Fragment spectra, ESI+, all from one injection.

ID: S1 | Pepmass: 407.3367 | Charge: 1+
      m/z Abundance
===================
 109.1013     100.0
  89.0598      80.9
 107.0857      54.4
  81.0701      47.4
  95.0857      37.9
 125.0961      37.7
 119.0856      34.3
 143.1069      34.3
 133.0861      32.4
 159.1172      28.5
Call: The ion is C22H47O6+. May be an in-source fragment. Confidence 0.91. Elutes at 647 s.
Peak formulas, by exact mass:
- m/z 159.1172 C12H15+
- m/z 143.1069 C8H15O2+
- m/z 125.0961 C8H13O+
- m/z 119.0856 C9H11+
- m/z 109.1013 C8H13+
- m/z 107.0857 C8H11+
- m/z 95.0857 C7H11+
- m/z 81.0701 C6H9+

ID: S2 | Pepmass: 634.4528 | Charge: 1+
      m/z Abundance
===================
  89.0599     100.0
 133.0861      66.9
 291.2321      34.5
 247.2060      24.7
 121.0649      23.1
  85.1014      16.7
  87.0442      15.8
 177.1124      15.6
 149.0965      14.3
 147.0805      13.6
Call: [M+NH4]+, C33H60O10, c1cc(OCCOCCOCCOCCOCCOCCOCCOCCOCCO)ccc1CCCCCCCCC, Nonoxynol-9 [level 2]. Elutes at 632 s.
Peak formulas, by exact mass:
- m/z 291.2321 C19H31O2+
- m/z 247.2060 C17H27O+
- m/z 177.1124 C8H17O4+
- m/z 149.0965 C10H13O+
- m/z 147.0805 C10H11O+
- m/z 133.0861 C6H13O3+
- m/z 121.0649 C8H9O+
- m/z 89.0599 C4H9O2+
- m/z 87.0442 C4H7O2+
- m/z 85.1014 C6H13+

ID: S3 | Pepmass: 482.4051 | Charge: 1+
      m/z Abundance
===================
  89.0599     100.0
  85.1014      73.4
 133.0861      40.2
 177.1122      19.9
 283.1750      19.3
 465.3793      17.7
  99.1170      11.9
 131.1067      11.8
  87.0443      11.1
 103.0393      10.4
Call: Ion C25H56NO7+, likely [M+NH4]+ of C25H52O7; structure open. Class: Organooxygen compounds. Confidence 0.92. Elutes at 642 s.
Possible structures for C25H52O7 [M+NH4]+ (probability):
- CCCCCCCCCCCCCOCCOCCOCCOCCOCCOCCO 30%
- CC(C)CCCCCCCCCCOCCOCCOCCOCCOCCOCCO 9%
- none of these 61%
Peak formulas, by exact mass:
- m/z 465.3793 C25H53O7+ loss of NH3
- m/z 283.1750 C12H27O7+
- m/z 131.1067 C7H15O2+
- m/z 103.0393 C4H7O3+
- m/z 99.1170 C7H15+
- m/z 87.0443 C4H7O2+
- m/z 85.1014 C6H13+

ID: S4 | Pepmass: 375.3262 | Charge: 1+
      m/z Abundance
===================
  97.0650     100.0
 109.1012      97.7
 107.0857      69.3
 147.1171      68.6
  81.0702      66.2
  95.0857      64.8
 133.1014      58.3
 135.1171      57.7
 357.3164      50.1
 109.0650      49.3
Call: The ion is C25H43O2+. Confidence 0.99. Elutes at 646 s.
Peak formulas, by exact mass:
- m/z 357.3164 C25H41O+ loss of H2O
- m/z 147.1171 C11H15+
- m/z 135.1171 C10H15+
- m/z 133.1014 C10H13+
- m/z 109.1012 C8H13+
- m/z 109.0650 C7H9O+
- m/z 107.0857 C8H11+
- m/z 97.0650 C6H9O+
- m/z 95.0857 C7H11+
- m/z 81.0702 C6H9+

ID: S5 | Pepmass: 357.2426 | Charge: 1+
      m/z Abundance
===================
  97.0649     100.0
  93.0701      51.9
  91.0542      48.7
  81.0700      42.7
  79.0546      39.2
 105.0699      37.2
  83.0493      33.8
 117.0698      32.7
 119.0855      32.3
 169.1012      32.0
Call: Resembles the [M+H]+ spectrum of 4-Androsten-11beta-ol-3,17-dione (CC12CC(O)C3C(CCC4=CC(=O)CCC43C)C1CCC2=O, m/z 303.1955); the precursor differs by +C4H6. Formula C23H32O3, [M+H]+. The formula is firmer than the structure. Elutes at 648 s.
Peak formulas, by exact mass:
- m/z 169.1012 C13H13+
- m/z 119.0855 C9H11+
- m/z 117.0698 C9H9+
- m/z 105.0699 C8H9+
- m/z 97.0649 C6H9O+
- m/z 93.0701 C7H9+
- m/z 91.0542 C7H7+
- m/z 83.0493 C5H7O+
- m/z 81.0700 C6H9+
- m/z 79.0546 C6H7+

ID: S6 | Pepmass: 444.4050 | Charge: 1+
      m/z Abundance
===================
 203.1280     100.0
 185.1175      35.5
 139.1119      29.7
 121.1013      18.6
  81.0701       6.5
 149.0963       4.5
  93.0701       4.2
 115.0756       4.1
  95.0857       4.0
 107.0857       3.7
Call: Ion C26H54NO4+, likely [M+NH4]+ of C26H50O4; structure open. Confidence 0.97. Elutes at 602 s.
Possible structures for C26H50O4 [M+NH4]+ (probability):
- Dioctyl sebacate, CCCCCCCCOC(=O)CCCCCCCCC(=O)OCCCCCCCC 27%
- dioctan-3-yl decanedioate, CCCCCC(CC)OC(=O)CCCCCCCCC(=O)OC(CC)CCCCC 6%
- 10-O-octan-3-yl 1-O-octyl decanedioate, CCCCCCCCOC(=O)CCCCCCCCC(=O)OC(CC)CCCCC 5%
- bis (2ethylhexyl) sebacate, CCCCC(CC)COC(=O)CCCCCCCCC(=O)OCC(CC)CCCC 5%
- dioctan-2-yl decanedioate, CCCCCCC(C)OC(=O)CCCCCCCCC(=O)OC(C)CCCCCC 4%
- none of these 53%
Peak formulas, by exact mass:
- m/z 203.1280 C10H19O4+
- m/z 185.1175 C10H17O3+
- m/z 149.0963 C10H13O+
- m/z 139.1119 C9H15O+
- m/z 121.1013 C9H13+
- m/z 115.0756 C6H11O2+
- m/z 93.0701 C7H9+
- m/z 81.0701 C6H9+

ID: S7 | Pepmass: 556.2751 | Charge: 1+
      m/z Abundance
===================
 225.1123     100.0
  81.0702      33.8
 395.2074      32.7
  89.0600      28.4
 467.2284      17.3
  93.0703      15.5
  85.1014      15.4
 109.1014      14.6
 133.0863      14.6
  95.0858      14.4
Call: Ion C27H42NO11+, likely [M+NH4]+ of C27H38O11; structure open. Confidence 0.96. Elutes at 622 s.
Possible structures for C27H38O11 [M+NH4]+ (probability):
- C=CC(=O)OCC(CC)(COCCC(=O)OCC(CC)(COC(=O)C=C)COC(=O)C=C)COC(=O)C=C 16%
- none of these 84%
Peak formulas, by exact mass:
- m/z 467.2284 C24H35O9+ loss of C3H7NO2
- m/z 395.2074 C21H31O7+
- m/z 225.1123 C12H17O4+
- m/z 133.0863 C6H13O3+
- m/z 109.1014 C8H13+
- m/z 95.0858 C7H11+
- m/z 93.0703 C7H9+
- m/z 89.0600 C4H9O2+
- m/z 85.1014 C6H13+
- m/z 81.0702 C6H9+

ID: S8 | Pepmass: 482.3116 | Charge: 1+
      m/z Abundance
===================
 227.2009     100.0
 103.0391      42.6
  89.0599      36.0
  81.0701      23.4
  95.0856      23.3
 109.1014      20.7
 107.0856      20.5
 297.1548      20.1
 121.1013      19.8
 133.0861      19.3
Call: Ion formula probably C26H44NO7+. Confidence 0.72. Elutes at 627 s.
Peak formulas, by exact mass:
- m/z 227.2009 C14H27O2+
- m/z 121.1013 C9H13+
- m/z 109.1014 C8H13+
- m/z 107.0856 C8H11+
- m/z 103.0391 C4H7O3+
- m/z 95.0856 C7H11+
- m/z 81.0701 C6H9+

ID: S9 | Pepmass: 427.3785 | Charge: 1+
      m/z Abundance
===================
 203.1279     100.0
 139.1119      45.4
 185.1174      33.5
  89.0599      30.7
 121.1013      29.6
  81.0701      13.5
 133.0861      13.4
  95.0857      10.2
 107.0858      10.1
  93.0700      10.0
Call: Ion C26H51O4+, likely [M+H]+ of C26H50O4; structure open. Confidence 0.94. Elutes at 593 s.
Possible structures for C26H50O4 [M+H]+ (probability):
- bis (2ethylhexyl) sebacate, CCCCC(CC)COC(=O)CCCCCCCCC(=O)OCC(CC)CCCC 23%
- Dioctyl sebacate, CCCCCCCCOC(=O)CCCCCCCCC(=O)OCCCCCCCC 9%
- 10-O-(2-ethylhexyl) 1-O-octyl decanedioate, CCCCCCCCOC(=O)CCCCCCCCC(=O)OCC(CC)CCCC 5%
- bis(6-methylheptyl) decanedioate, CC(C)CCCCCOC(=O)CCCCCCCCC(=O)OCCCCCC(C)C 4%
- none of these 59%
Peak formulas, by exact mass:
- m/z 203.1279 C10H19O4+
- m/z 185.1174 C10H17O3+
- m/z 139.1119 C9H15O+
- m/z 121.1013 C9H13+
- m/z 107.0858 C8H11+
- m/z 95.0857 C7H11+
- m/z 93.0700 C7H9+
- m/z 81.0701 C6H9+

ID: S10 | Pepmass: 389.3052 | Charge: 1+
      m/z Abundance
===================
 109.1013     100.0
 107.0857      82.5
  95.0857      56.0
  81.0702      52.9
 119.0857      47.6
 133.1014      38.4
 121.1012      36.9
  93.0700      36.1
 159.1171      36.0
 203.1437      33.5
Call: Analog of FA 20:5 ethyl ester; mass difference +58.0419, +C3H6O. Formula C25H40O3, [M+H]+. The formula is firmer than the structure. Elutes at 631 s.
Peak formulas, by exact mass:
- m/z 203.1437 C14H19O+
- m/z 159.1171 C12H15+
- m/z 133.1014 C10H13+
- m/z 121.1012 C9H13+
- m/z 119.0857 C9H11+
- m/z 109.1013 C8H13+
- m/z 107.0857 C8H11+
- m/z 95.0857 C7H11+
- m/z 93.0700 C7H9+
- m/z 81.0702 C6H9+

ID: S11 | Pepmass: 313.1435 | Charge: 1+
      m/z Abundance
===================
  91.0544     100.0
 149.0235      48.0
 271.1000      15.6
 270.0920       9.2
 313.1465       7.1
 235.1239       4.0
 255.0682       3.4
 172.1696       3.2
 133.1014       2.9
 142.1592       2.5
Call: [M+H]+ of C19H20O4: Benzyl butyl phthalate, CCCCOC(=O)c1ccccc1C(=O)OCc1ccccc1, or an isomer much like it. Confidence 0.90. Elutes at 625 s.
Possible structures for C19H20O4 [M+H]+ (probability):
- Benzyl butyl phthalate, CCCCOC(=O)c1ccccc1C(=O)OCc1ccccc1 90%
- none of these 10%
Peak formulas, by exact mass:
- m/z 313.1465 C19H21O4+ precursor
- m/z 149.0235 C8H5O3+
- m/z 91.0544 C7H7+

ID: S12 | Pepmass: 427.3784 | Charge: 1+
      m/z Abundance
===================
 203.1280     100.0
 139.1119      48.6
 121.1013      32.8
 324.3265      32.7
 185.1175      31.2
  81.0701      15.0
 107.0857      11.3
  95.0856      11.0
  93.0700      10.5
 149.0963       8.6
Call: Ion C26H51O4+, likely [M+H]+ of C26H50O4; structure open. Confidence 0.95. Elutes at 622 s.
Possible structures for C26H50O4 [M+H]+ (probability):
- bis (2ethylhexyl) sebacate, CCCCC(CC)COC(=O)CCCCCCCCC(=O)OCC(CC)CCCC 23%
- Dioctyl sebacate, CCCCCCCCOC(=O)CCCCCCCCC(=O)OCCCCCCCC 9%
- 10-O-(2-ethylhexyl) 1-O-octyl decanedioate, CCCCCCCCOC(=O)CCCCCCCCC(=O)OCC(CC)CCCC 5%
- bis(6-methylheptyl) decanedioate, CC(C)CCCCCOC(=O)CCCCCCCCC(=O)OCCCCCC(C)C 4%
- none of these 59%
Peak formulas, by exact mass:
- m/z 203.1280 C10H19O4+
- m/z 185.1175 C10H17O3+
- m/z 149.0963 C10H13O+
- m/z 139.1119 C9H15O+
- m/z 121.1013 C9H13+
- m/z 107.0857 C8H11+
- m/z 95.0856 C7H11+
- m/z 93.0700 C7H9+
- m/z 81.0701 C6H9+

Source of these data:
Source given for the study: Ocean Environmental Samples
Acquired on: Q Exactive
Method: Q Exactive
Study: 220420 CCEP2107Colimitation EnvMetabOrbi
